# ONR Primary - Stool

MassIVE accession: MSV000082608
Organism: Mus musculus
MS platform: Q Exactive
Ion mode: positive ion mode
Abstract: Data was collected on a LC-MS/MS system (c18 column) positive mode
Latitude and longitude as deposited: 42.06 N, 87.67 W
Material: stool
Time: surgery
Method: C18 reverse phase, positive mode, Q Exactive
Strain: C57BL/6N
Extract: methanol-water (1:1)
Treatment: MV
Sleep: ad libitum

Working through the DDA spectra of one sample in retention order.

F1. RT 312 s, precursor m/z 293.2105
strong (>30%): 67.0546 [C5H7+] 81.0701 [C6H9+] 93.0701 [C7H9+] 95.0491 [C6H7O+] 95.0856 [C7H11+] 108.0808 109.1013 [C8H13+] 121.1009 [C9H13+] 151.1121 [C10H15O+] 168.1018 293.2109 [precursor]
medium (5-30%): 55.0547 [C4H7+] 69.0701 [C5H9+] 79.0544 [C6H7+] 83.0856 [C6H11+] 91.0543 [C7H7+] 97.0647 [C6H9O+] 107.0852 [C8H11+] 119.0855 [C9H11+] 123.1167 [C9H15+] 131.0858 [C10H11+] 133.1012 [C10H13+] 135.1169 [C10H15+] 137.0960 [C9H13O+] 145.1010 [C11H13+] 159.1171 [C12H15+] 163.1118 [C11H15O+] 275.2004 [C18H27O2+ (loss of H2O)]
-> Composition C18H29O3+; not identified further. (p = 1.00)

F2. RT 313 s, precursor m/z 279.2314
strong (>30%): 67.0546 [C5H7+] 81.0700 [C6H9+] 95.0855 [C7H11+] 109.1014 [C8H13+] 279.2323 [precursor]
medium (5-30%): 55.0547 [C4H7+] 57.0702 [C4H9+] 69.0703 [C5H9+] 71.0857 [C5H11+] 79.0546 [C6H7+] 83.0854 [C6H11+] 93.0698 [C7H9+] 97.1010 [C7H13+] 107.0855 [C8H11+] 113.0962 [C7H13O+] 121.1011 [C9H13+] 123.1164 [C9H15+] 131.0863 [C10H11+] 133.1011 [C10H13+] 135.1170 [C10H15+] 137.1325 [C10H17+] 145.1009 [C11H13+] 147.1164 [C11H15+] 149.0959 [C10H13O+] 151.1486 [C11H19+] 163.1486 [C12H19+] 173.1327 261.2206 [C18H29O+ (loss of H2O)]
-> Composition C18H31O2+; not identified further. (p = 1.00)

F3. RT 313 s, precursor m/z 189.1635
strong (>30%): 133.1012 [C10H13+ (loss of C4H8)] 189.1638 [precursor]
medium (5-30%): 81.0700 [C6H9+] 93.0700 [C7H9+ (loss of C7H12)] 95.0855 [C7H11+ (loss of C7H10)] 105.0698 [C8H9+ (loss of C6H12)] 107.0854 [C8H11+ (loss of C6H10)] 119.0854 [C9H11+ (loss of C5H10)] 121.1010 [C9H13+ (loss of C5H8)] 147.1168 [C11H15+ (loss of C3H6)] 149.0231 161.1323 [C12H17+ (loss of C2H4)] 162.0552 174.1040
weak (<5%): 68.0395 69.0704 [C5H9+] 90.0590 91.0544 [C7H7+ (loss of C7H14)] 109.1014 [C8H13+ (loss of C6H8)] 113.9864 127.9403 129.0707 145.1012 [C11H13+ (loss of C3H8)] 156.0938 171.1173
-> Composition C14H21+; not identified further. (p = 1.00)

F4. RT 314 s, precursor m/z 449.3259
strong (>30%): 253.1946 271.2052 [C19H27O+] 289.2157 [C19H29O2+] 431.3152 [C27H43O4+ (loss of H2O)]
medium (5-30%): 67.0545 [C5H7+] 85.0648 [C5H9O+] 95.0491 [C6H7O+] 107.0856 [C8H11+] 113.0596 [C6H9O2+] 145.1010 [C11H13+] 147.1164 [C11H15+] 159.1167 [C12H15+] 171.1168 [C13H15+] 173.1325 [C13H17+] 175.1118 [C12H15O+] 272.2085 290.2194 373.2736 [C24H37O3+ (loss of C3H8O2)]
weak (<5%): 95.0855 [C7H11+] 119.0852 [C9H11+] 123.0804 [C8H11O+] 161.1324 254.1980 432.3174
-> Composition C27H45O5+; not identified further. (p = 1.00)

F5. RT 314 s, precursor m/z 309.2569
strong (>30%): 309.2572 [precursor]
medium (5-30%): 81.0700 [C6H9+] 93.0697 [C7H9+] 95.0853 [C7H11+] 105.0700 [C8H9+] 107.0855 [C8H11+] 109.1011 [C8H13+] 119.0852 [C9H11+] 121.1010 [C9H13+] 135.1164 [C10H15+] 145.1008 [C11H13+] 147.1166 [C11H15+] 149.1323 [C11H17+] 159.1168 [C12H15+] 161.1323 [C12H17+] 199.1486 [C15H19+] 201.1644 [C15H21+] 213.1638 [C16H21+ (loss of C7H12)] 215.1791 [C16H23+ (loss of C7H10)]
weak (<5%): 67.0545 [C5H7+] 69.0702 [C5H9+] 83.0855 [C6H11+] 95.0491 133.1012 [C10H13+] 157.1008 [C12H13+] 187.1479 [C14H19+] 227.1795 [C17H23+ (loss of C6H10)] 291.1957
-> Composition C23H33+; not identified further. Another ion of the same compound would help confirm this. (p = 0.94)

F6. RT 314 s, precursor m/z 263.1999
strong (>30%): 81.0702 [C6H9+] 107.0854 [C8H11+] 109.1010 [C8H13+] 121.1011 [C9H13+] 135.1169 [C10H15+] 263.2008 [precursor]
medium (5-30%): 55.0548 [C4H7+] 67.0546 [C5H7+] 69.0703 [C5H9+] 79.0546 [C6H7+] 83.0859 [C6H11+] 93.0700 [C7H9+] 95.0856 [C7H11+] 97.0645 [C6H9O+] 97.1015 [C7H13+] 105.0694 [C8H9+] 119.0853 [C9H11+] 123.1168 [C9H15+] 133.1013 [C10H13+] 147.1159 [C11H15+] 149.1326 [C11H17+] 163.1478 [C12H19+] 185.1315 [C14H17+ (loss of C3H10O2)] 199.0645 203.1788 [C15H23+ (loss of C2H4O2)] 217.0746 227.1798 [C17H23+ (loss of 2 H2O)] 245.1896 [C17H25O+ (loss of H2O)]
-> Composition C17H27O2+; not identified further. (p = 1.00)

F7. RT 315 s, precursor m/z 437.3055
strong (>30%): 95.0855 [C7H11+] 109.1013 [C8H13+] 119.0855 [C9H11+] 145.1015 [C11H13+] 159.1169 [C12H15+] 161.1325 [C12H17+] 173.1325 [C13H17+] 185.1319 [C14H17+] 187.1483 [C14H19+] 199.1478 [C15H19+] 201.1637 [C15H21+] 437.3053 [precursor]
medium (5-30%): 62.9820 81.0698 [C6H9+] 93.0700 [C7H9+] 105.0697 [C8H9+] 107.0855 [C8H11+] 121.1012 [C9H13+] 133.1012 [C10H13+] 147.1161 [C11H15+] 149.0959 [C10H13O+] 161.0966 [C11H13O+] 163.1478 [C12H19+] 175.1487 [C13H19+] 183.1172 [C14H15+] 189.1275 [C13H17O+] 211.1472 [C16H19+] 391.3029
-> Composition C29H41O3+; not identified further. (p = 1.00)

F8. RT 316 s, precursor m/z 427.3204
strong (>30%): 95.0855 [C7H11+] 107.0855 [C8H11+] 109.1011 [C8H13+] 133.1012 [C10H13+] 135.1168 [C10H15+] 145.1011 [C11H13+] 149.0961 [C10H13O+] 159.1171 [C12H15+] 161.1326 [C12H17+] 173.1324 [C13H17+] 217.1597 409.3100 [C28H41O2+ (loss of H2O)] 427.3232 [precursor]
medium (5-30%): 55.0547 [C4H7+] 81.0701 [C6H9+] 83.0492 [C5H7O+] 105.0698 [C8H9+] 119.0856 [C9H11+] 121.1012 [C9H13+] 147.1168 [C11H15+] 149.1328 [C11H17+] 157.1015 [C12H13+] 171.1168 [C13H15+] 175.1483 [C13H19+] 187.1477 [C14H19+] 191.1437 [C13H19O+] 199.1488 [C15H19+] 253.1959 [C19H25+]
-> Composition C28H43O3+; not identified further. (p = 1.00)

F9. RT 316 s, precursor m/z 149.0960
strong (>30%): 93.0699 [C7H9+ (loss of C3H4O)] 121.1012 [C9H13+ (loss of CO)] 149.0960 [precursor]
medium (5-30%): 79.0542 [C6H7+ (loss of C4H6O)] 81.0699 [C6H9+ (loss of C4H4O)] 91.0542 [C7H7+ (loss of C3H6O)] 105.0696 [C8H9+ (loss of C2H4O)] 107.0856 [C8H11+ (loss of C2H2O)] 121.0282 131.0855 [C10H11+ (loss of H2O)]
weak (<5%): 55.0182 [C3H3O+ (loss of C7H10)] 64.8930 67.0545 [C5H7+ (loss of C5H6O)] 69.0337 [C4H5O+ (loss of C6H8)] 89.9396 107.0492 [C7H7O+ (loss of C3H6)] 121.0649 [C8H9O+ (loss of C2H4)] 122.0195 130.0285
-> Composition C10H13O+; not identified further. (p = 1.00)

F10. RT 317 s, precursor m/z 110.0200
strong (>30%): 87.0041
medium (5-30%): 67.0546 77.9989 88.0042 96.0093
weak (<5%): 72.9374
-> No confident match or formula.

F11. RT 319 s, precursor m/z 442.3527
strong (>30%): 85.0285 [C4H5O2+] 144.1019 [C7H14NO2+] 442.3525 [precursor]
medium (5-30%): 60.0812 [C3H10N+] 69.0701 [C5H9+] 81.0700 [C6H9+] 83.0858 [C6H11+] 95.0855 [C7H11+]
weak (<5%): 97.1011 [C7H13+] 107.0855 [C8H11+] 109.1012 [C8H13+] 149.0956
-> Level 3: CAR 18:1;O | C25H47NO5 | [M+H]+.

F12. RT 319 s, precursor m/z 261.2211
strong (>30%): 121.1011 [C9H13+] 261.2213 [precursor]
medium (5-30%): 67.0546 [C5H7+] 79.0545 [C6H7+] 81.0700 [C6H9+] 91.0541 [C7H7+] 93.0699 [C7H9+] 95.0853 [C7H11+] 105.0700 [C8H9+] 107.0853 [C8H11+] 119.0854 [C9H11+] 131.0852 [C10H11+] 133.1011 [C10H13+] 135.1169 [C10H15+] 145.1011 [C11H13+] 147.1167 [C11H15+] 149.1326 [C11H17+] 159.1171 [C12H15+] 161.1325 [C12H17+] 173.1327 [C13H17+ (loss of C5H12O)] 187.1478 [C14H19+ (loss of C4H10O)] 201.1633 [C15H21+ (loss of C3H8O)] 243.2104 [C18H27+ (loss of H2O)]
weak (<5%): 83.0855 [C6H11+] 109.1013 [C8H13+] 123.0805 [C8H11O+] 160.1240 175.1483 [C13H19+ (loss of C5H10O)]
-> Composition C18H29O+; not identified further. (p = 1.00)

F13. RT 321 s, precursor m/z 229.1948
strong (>30%): 229.1950 [precursor]
medium (5-30%): 81.0700 [C6H9+] 95.0856 [C7H11+] 109.1014 [C8H13+] 119.0854 [C9H11+] 121.1011 [C9H13+] 133.1012 [C10H13+ (loss of C7H12)] 135.1168 [C10H15+ (loss of C7H10)] 145.1012 [C11H13+ (loss of C6H12)] 147.1168 [C11H15+ (loss of C6H10)] 159.1170 [C12H15+ (loss of C5H10)] 173.1329 [C13H17+ (loss of C4H8)]
weak (<5%): 50.9931 93.0699 [C7H9+] 103.9935 105.0701 [C8H9+] 111.8980 187.1483 [C14H19+ (loss of C3H6)] 201.1636 [C15H21+ (loss of C2H4)]
-> Composition C17H25+; not identified further. (p = 0.99)

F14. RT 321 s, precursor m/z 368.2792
strong (>30%): 85.0285 [C4H5O2+] 368.2795 [precursor]
medium (5-30%): 60.0812 [C3H10N+] 189.1637 [C14H21+]
weak (<5%): 69.0703 81.0700 [C6H9+] 95.0854 109.1011 123.1169 144.1020
-> Composition C21H38NO4+; not identified further. (p = 1.00)

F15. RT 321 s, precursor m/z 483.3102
strong (>30%): 95.0856 [C7H11+] 119.0855 [C9H11+] 147.1168 [C11H15+] 159.1170 [C12H15+] 161.1327 [C12H17+] 173.1326 [C13H17+] 175.1480 [C13H19+] 185.1326 [C14H17+] 187.1483 [C14H19+] 483.3117 [precursor]
medium (5-30%): 105.0698 [C8H9+] 107.0854 109.1012 [C8H13+] 121.1012 [C9H13+] 133.1011 [C10H13+] 145.1012 [C11H13+] 157.1010 [C12H13+] 171.1165 [C13H15+] 189.1273 [C13H17O+] 199.1481 [C15H19+] 203.1432 215.1431 217.1582 [C15H21O+] 231.1385 [C15H19O2+] 233.1535 419.2951 437.3046 [C29H41O3+ (loss of CH2O2)] 465.2995 [C30H41O4+ (loss of H2O)]
-> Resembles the [M+H-H2O]+ spectrum of Arjungenin (CC1(C)CCC2(C(=O)O)CCC3(C)C(=CCC4C5(C)CC(O)C(O)C(C)(CO)C5CCC43C)C2C1O, m/z 487.3418); the precursor differs by -H4. Ion formula C30H43O5+. The link is tentative.

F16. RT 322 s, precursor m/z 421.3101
strong (>30%): 95.0856 [C7H11+] 145.1014 [C11H13+] 173.1324 [C13H17+] 175.1484 [C13H19+] 185.1327 [C14H17+] 187.1483 [C14H19+] 199.1479 [C15H19+] 201.1636 [C15H21+] 421.3088 [precursor]
medium (5-30%): 81.0702 [C6H9+] 93.0703 [C7H9+] 105.0702 [C8H9+] 107.0860 [C8H11+] 109.1015 [C8H13+] 119.0856 [C9H11+] 131.0860 [C10H11+] 133.1014 [C10H13+] 135.1172 [C10H15+] 147.1175 [C11H15+] 149.1336 157.1020 [C12H13+] 159.1172 [C12H15+] 163.1487 [C12H19+] 171.1160 [C13H15+] 213.1651 233.1545 [C15H21O2+] 375.3076 403.2975
-> Composition C29H41O2+; not identified further. (p = 0.99)

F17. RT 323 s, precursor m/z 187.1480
strong (>30%): 145.1012 [C11H13+ (loss of C3H6)] 187.1481 [precursor]
medium (5-30%): 81.0700 [C6H9+] 88.0216 131.0854 [C10H11+ (loss of C4H8)] 159.1170 [C12H15+ (loss of C2H4)] 172.1247 [C13H16+•]
weak (<5%): 83.0857 [C6H11+] 105.0701 [C8H9+ (loss of C6H10)] 117.0701 119.0854 [C9H11+ (loss of C5H8)] 157.1012
-> Composition C14H19+; not identified further. (p = 1.00)

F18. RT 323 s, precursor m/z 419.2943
strong (>30%): 173.1328 [C13H17+] 185.1327 [C14H17+] 187.1479 [C14H19+] 199.1476 [C15H19+] 419.2931 [precursor]
medium (5-30%): 62.9821 81.0699 [C6H9+] 95.0855 [C7H11+] 107.0856 [C8H11+] 109.1010 [C8H13+] 119.0856 [C9H11+] 121.1011 [C9H13+] 131.0859 [C10H11+] 133.1012 [C10H13+] 145.1014 [C11H13+] 147.1166 [C11H15+] 149.1327 [C11H17+] 157.1015 [C12H13+] 159.1169 [C12H15+] 161.1324 [C12H17+] 171.1164 [C13H15+] 183.1165 [C14H15+] 201.1273 [C14H17O+] 201.1637 [C15H21+] 213.1638 [C16H21+] 227.1792 [C17H23+] 253.1951 [C19H25+] 373.2878 [C28H37+ (loss of CH2O2)]
-> Composition C29H39O2+; not identified further. (p = 0.91)

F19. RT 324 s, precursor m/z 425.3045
strong (>30%): 95.0857 [C7H11+] 107.0854 [C8H11+] 119.0856 [C9H11+] 133.1013 [C10H13+] 135.1169 [C10H15+] 147.1164 [C11H15+] 161.1323 [C12H17+] 163.1483 [C12H19+] 173.1321 [C13H17+] 175.1482 [C13H19+] 187.1481 [C14H19+] 189.1641 [C14H21+] 425.3054 [precursor]
medium (5-30%): 81.0700 [C6H9+] 83.0855 [C6H11+] 93.0697 [C7H9+] 105.0702 [C8H9+] 109.1011 [C8H13+] 121.1013 [C9H13+] 131.0852 [C10H11+] 145.1010 [C11H13+] 149.0958 [C10H13O+] 149.1323 [C11H17+] 159.1167 [C12H15+] 177.1641 185.1333 [C14H17+] 201.1640 [C15H21+] 407.2929 [C28H39O2+ (loss of H2O)]
-> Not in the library, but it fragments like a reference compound (CC(=CCCC(C)C1CCC2(C)C3=CCC4C(C)(C)C(=O)CCC4(C)C3CCC12C)C(=O)O) offset by -30.0470 = -C2H6. Formula C28H40O3, [M+H]+. The formula is firmer than the structure.

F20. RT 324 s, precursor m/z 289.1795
strong (>30%): 95.0856 [C7H11+] 107.0854 [C8H11+] 121.1013 [C9H13+] 123.0804 [C8H11O+] 151.0754 [C9H11O2+] 159.1166 [C12H15+] 169.0863 [C9H13O3+] 225.1635 [C17H21+ (loss of CH2O2 + H2O)] 271.1689 [C18H23O2+ (loss of H2O)] 289.1795 [precursor]
medium (5-30%): 81.0702 [C6H9+] 93.0700 [C7H9+] 105.0698 [C8H9+] 109.1019 [C8H13+] 111.0805 [C7H11O+] 133.1011 [C10H13+] 145.1017 [C11H13+] 147.1170 [C11H15+] 166.1515 169.0999 183.1167 [C14H15+] 197.1328 [C15H17+ (loss of C3H8O3)] 201.1651 210.1402 224.1254 243.1747 [C17H23O+ (loss of CH2O2)] 256.1402 272.1731
-> Composition C18H25O3+; not identified further. (p = 0.99)

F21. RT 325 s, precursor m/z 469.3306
strong (>30%): 95.0854 [C7H11+] 107.0856 [C8H11+] 109.1010 [C8H13+] 119.0857 [C9H11+] 121.1012 [C9H13+] 133.1012 [C10H13+] 135.1165 [C10H15+] 147.1171 [C11H15+] 149.1326 [C11H17+] 159.1171 [C12H15+] 161.1325 [C12H17+] 173.1322 [C13H17+] 175.1478 [C13H19+] 187.1485 [C14H19+] 191.1794 [C14H23+] 203.1796 [C15H23+] 233.1536 [C15H21O2+] 447.2396 465.2515
medium (5-30%): 81.0701 [C6H9+] 93.0699 [C7H9+] 105.0700 [C8H9+] 111.0804 [C7H11O+] 123.1170 [C9H15+] 145.1012 [C11H13+] 185.1320 [C14H17+] 217.1960 219.1382 [C14H19O2+]
-> Composition C30H45O4+; not identified further. (p = 0.98)

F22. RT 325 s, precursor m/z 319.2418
strong (>30%): 319.2418 [precursor]
medium (5-30%): 81.0701 [C6H9+] 95.0855 [C7H11+] 119.0857 [C9H11+] 171.1167 [C13H15+] 209.1325 [C16H17+] 211.1484 [C16H19+] 223.1479 [C17H19+ (loss of C7H12)] 225.1636 [C17H21+ (loss of C7H10)] 249.1632 [C19H21+ (loss of C5H10)] 263.1794 [C20H23+ (loss of C4H8)]
weak (<5%): 67.0546 [C5H7+] 93.0697 [C7H9+] 105.0697 [C8H9+] 107.0856 [C8H11+] 121.1011 [C9H13+] 131.0852 [C10H11+] 135.1169 [C10H15+] 157.1013 [C12H13+] 173.1322 [C13H17+] 181.1007 [C14H13+] 183.1166 [C14H15+] 195.1169 [C15H15+] 213.1634 [C16H21+] 227.1793 [C17H23+ (loss of C7H8)] 237.1639 [C18H21+ (loss of C6H10)] 239.1801 [C18H23+ (loss of C6H8)] 277.1952 [C21H25+ (loss of C3H6)]
-> Composition C24H31+; not identified further. (p = 0.90)
